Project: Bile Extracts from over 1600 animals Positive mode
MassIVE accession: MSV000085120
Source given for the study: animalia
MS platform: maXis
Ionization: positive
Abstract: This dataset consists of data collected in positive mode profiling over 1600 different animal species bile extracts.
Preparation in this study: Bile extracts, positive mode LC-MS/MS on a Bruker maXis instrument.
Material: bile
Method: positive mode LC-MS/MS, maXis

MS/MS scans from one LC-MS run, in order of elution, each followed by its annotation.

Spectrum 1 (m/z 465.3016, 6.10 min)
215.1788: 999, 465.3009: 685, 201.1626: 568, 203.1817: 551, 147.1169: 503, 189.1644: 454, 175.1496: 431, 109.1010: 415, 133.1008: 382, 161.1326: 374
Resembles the [M+H-2H2O]+ spectrum of 5beta-Cholestane-3alpha,7alpha,26-triol (CC(CO)CCCC(C)C1CCC2C3C(O)CC4CC(O)CCC4(C)C3CCC12C, m/z 385.3465); the precursor differs by +O3S. Ion formula C27H45O4S+. The scaffold is a hypothesis.
Fragment ions: 465.3009 C27H45O4S+ precursor | 215.1788 C16H23+ | 203.1817 C12H27S+ | 201.1626 C15H21+ | 189.1644 C14H21+ | 175.1496 C10H23S+ | 161.1326 C12H17+ | 147.1169 C11H15+ | 133.1008 C10H13+ | 109.1010 C8H13+

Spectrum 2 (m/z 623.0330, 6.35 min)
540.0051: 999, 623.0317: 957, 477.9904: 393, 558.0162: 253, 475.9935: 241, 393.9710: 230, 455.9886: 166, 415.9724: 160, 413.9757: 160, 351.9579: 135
Unknown.

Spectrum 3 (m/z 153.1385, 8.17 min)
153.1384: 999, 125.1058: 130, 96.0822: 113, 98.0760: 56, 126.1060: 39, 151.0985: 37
The ion is C9H17N2+. Confidence 1.00.
Fragment ions: 153.1384 C9H17N2+ precursor | 125.1058 C7H13N2+ | 96.0822 C6H10N+

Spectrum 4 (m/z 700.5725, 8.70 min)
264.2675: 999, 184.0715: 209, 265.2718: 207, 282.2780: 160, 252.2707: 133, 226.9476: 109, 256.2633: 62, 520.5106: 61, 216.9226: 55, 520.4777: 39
Fragments are those of a hexosylceramide. Mass fits HexCer 18:1;O2/16:0, C40H77NO8, as [M+H]+.
Fragment ions: 520.5106 C34H66NO2+ | 282.2780 C18H36NO+ | 264.2675 C18H34N+ | 256.2633 C16H34NO+

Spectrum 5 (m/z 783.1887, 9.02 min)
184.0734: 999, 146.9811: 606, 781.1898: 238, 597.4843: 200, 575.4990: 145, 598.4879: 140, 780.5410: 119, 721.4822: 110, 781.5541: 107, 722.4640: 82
No annotation.

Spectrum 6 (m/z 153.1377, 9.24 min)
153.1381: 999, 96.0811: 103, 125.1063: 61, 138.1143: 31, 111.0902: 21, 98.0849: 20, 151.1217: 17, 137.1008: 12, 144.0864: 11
The ion is C9H17N2+. Confidence 1.00.
Fragment ions: 153.1381 C9H17N2+ precursor | 125.1063 C7H13N2+ | 111.0902 C6H11N2+ | 96.0811 C6H10N+
